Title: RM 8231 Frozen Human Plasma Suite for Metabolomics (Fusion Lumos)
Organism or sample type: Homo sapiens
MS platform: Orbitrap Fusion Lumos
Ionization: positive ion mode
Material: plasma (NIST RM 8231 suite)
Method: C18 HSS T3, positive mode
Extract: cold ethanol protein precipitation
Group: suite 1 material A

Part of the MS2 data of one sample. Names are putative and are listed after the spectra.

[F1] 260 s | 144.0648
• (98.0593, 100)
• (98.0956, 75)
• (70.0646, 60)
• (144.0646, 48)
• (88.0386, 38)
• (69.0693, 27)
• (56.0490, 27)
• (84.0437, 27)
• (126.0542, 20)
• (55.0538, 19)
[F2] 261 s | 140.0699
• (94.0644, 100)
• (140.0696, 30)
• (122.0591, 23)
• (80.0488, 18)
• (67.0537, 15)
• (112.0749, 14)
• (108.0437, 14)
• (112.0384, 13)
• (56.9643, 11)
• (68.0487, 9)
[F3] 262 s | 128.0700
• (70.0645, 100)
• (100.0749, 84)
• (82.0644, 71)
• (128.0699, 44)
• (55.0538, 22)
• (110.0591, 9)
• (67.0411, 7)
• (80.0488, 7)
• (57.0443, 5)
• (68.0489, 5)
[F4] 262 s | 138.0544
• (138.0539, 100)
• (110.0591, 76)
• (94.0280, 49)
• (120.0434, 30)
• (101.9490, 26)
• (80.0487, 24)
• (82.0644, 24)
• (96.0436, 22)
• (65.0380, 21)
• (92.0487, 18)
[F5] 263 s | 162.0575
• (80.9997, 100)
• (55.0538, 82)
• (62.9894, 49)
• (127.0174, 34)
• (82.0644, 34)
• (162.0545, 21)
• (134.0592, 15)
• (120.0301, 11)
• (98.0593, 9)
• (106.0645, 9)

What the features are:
F1 (144.0648): Ion formula C6H10NO3+; adduct and structure open.
Peaks:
55.0538 C4H7+ (C2H3NO3 lost)
56.0490 C3H6N+ (C3H4O3 lost)
69.0693 C5H9+ (CHNO3 lost)
70.0646 C4H8N+ (C2H2O3 lost)
84.0437 C4H6NO+ (C2H4O2 lost)
88.0386 C3H6NO2+ (C3H4O lost)
98.0593 C5H8NO+ (CH2O2 lost)
126.0542 C6H8NO2+ (H2O lost)
144.0646 C6H10NO3+ precursor
F2 (140.0699): Ion formula C7H10NO2+; adduct and structure open.
Chance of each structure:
deferiprone, Cc1c(O)c(=O)ccn1C as [M+H]+ (0.07)
5-(hydroxymethyl)-1-methylpyrrole-2-carbaldehyde, Cn1c(C=O)ccc1CO as [M+H]+ (0.06)
1,4-dimethylpyridin-1-ium-2,3-diol, Cc1cc[n+](C)c(O)c1O as [M+H]+ (0.03)
other (0.84)
Peaks:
67.0537 C5H7+ (C2H3NO2 lost)
68.0487 C4H6N+ (C3H4O2 lost)
80.0488 C5H6N+ (C2H4O2 lost)
94.0644 C6H8N+ (CH2O2 lost)
108.0437 C6H6NO+ (CH4O lost)
112.0384 C5H6NO2+ (C2H4 lost)
112.0749 C6H10NO+ (CO lost)
122.0591 C7H8NO+ (H2O lost)
140.0696 C7H10NO2+ precursor
F3 (128.0700): Ion formula C6H10NO2+; adduct and structure open.
Peaks:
55.0538 C4H7+ (C2H3NO2 lost)
68.0489 C4H6N+ (C2H4O2 lost)
70.0645 C4H8N+ (C2H2O2 lost)
80.0488 C5H6N+ (CH4O2 lost)
82.0644 C5H8N+ (CH2O2 lost)
100.0749 C5H10NO+ (CO lost)
110.0591 C6H8NO+ (H2O lost)
128.0699 C6H10NO2+ precursor
F4 (138.0544): Ion formula C7H8NO2+; adduct and structure open.
Peaks:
65.0380 C5H5+ (C2H3NO2 lost)
80.0487 C5H6N+ (C2H2O2 lost)
82.0644 C5H8N+ (C2O2 lost)
92.0487 C6H6N+ (CH2O2 lost)
94.0280 C5H4NO+ (C2H4O lost)
96.0436 C5H6NO+ (C2H2O lost)
110.0591 C6H8NO+ (CO lost)
120.0434 C7H6NO+ (H2O lost)
138.0539 C7H8NO2+ precursor
F5 (162.0575): Likely formula C6H11NO2S ([M+H]+, ion C6H12NO2S+). Likely class: Sulfonyls.
Chance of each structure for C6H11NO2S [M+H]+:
5-methylsulfonylpentanenitrile, CS(=O)(=O)CCCCC#N (0.10)
other (0.90)
Peaks:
55.0538 C4H7+
62.9894 CH3OS+ (C5H9NO lost)
80.9997 CH5O2S+ (C5H7N lost)
82.0644 C5H8N+ (CH4O2S lost)
98.0593 C5H8NO+ (CH4OS lost)
